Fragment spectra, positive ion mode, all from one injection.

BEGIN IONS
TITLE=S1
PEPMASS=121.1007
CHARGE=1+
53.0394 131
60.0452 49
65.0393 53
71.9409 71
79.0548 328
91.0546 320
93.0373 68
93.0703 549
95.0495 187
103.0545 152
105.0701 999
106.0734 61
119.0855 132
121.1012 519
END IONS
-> The ion is C9H13+. (p = 1.00). Retention time: 21.8 min. CE 55.
Fragment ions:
  121.1012 = C9H13+ (precursor)
  105.0701 = C8H9+ (CH4 lost)
  93.0703 = C7H9+ (C2H4 lost)
  91.0546 = C7H7+ (C2H6 lost)
  79.0548 = C6H7+ (C3H6 lost)
  65.0393 = C5H5+ (C4H8 lost)
  53.0394 = C4H5+ (C5H8 lost)

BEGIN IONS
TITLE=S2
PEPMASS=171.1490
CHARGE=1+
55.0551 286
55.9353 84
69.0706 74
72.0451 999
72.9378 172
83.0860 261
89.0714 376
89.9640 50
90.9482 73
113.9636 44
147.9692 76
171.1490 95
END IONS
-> Ion C9H19N2O+, likely [M+H]+ of C9H18N2O; structure open. (p = 0.95). Retention time: 22.1 min. CE 55.
Structure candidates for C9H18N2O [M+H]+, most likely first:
  3-Cyclohexyl-1,1-dimethylurea, CN(C)C(=O)NC1CCCCC1, p=0.25
  none of these, p=0.75
Fragment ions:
  171.1490 = C9H19N2O+ (precursor)
  89.0714 = C3H9N2O+ (C6H10 lost)
  83.0860 = C6H11+ (C3H8N2O lost)
  72.0451 = C3H6NO+ (C6H13N lost)
  69.0706 = C5H9+
  55.0551 = C4H7+

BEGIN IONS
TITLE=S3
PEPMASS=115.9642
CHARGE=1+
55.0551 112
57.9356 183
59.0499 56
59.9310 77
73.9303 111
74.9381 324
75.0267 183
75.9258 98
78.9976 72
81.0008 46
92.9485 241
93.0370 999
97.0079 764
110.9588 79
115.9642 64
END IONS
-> No annotation. Retention time: 21.3 min. CE 55.

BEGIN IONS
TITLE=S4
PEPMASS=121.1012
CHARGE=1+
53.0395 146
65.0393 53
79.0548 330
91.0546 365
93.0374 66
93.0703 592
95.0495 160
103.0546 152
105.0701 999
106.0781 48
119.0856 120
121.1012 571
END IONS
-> The ion is C9H13+. (p = 1.00). Retention time: 21.9 min. CE 55.
Fragment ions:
  121.1012 = C9H13+ (precursor)
  105.0701 = C8H9+ (CH4 lost)
  93.0703 = C7H9+ (C2H4 lost)
  91.0546 = C7H7+ (C2H6 lost)
  79.0548 = C6H7+ (C3H6 lost)
  65.0393 = C5H5+ (C4H8 lost)
  53.0395 = C4H5+ (C5H8 lost)

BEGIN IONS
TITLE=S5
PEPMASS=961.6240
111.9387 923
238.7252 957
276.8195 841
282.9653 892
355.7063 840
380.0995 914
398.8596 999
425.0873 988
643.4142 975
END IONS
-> No confident match or formula. Retention time: 21.1 min. CE 55.

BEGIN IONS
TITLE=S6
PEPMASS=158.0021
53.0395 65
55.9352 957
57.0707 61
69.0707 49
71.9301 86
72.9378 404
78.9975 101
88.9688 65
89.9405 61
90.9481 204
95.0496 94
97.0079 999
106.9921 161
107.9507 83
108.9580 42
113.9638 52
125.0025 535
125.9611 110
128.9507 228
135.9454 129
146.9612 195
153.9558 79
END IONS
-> No confident match or formula. Retention time: 21.8 min. CE 55.

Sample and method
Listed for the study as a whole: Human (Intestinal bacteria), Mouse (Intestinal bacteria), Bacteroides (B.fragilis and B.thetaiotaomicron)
Mass spectrometer: Thermo Q-Exactive HF
Study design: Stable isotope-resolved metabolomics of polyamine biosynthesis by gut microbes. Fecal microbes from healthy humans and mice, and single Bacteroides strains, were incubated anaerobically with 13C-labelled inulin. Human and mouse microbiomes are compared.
Sample: method: Fmoc-derivatization-LC-HRMS; treatment: 13C-labelled inulin tracer; time: 24 h; material: culture medium supernatant
Study: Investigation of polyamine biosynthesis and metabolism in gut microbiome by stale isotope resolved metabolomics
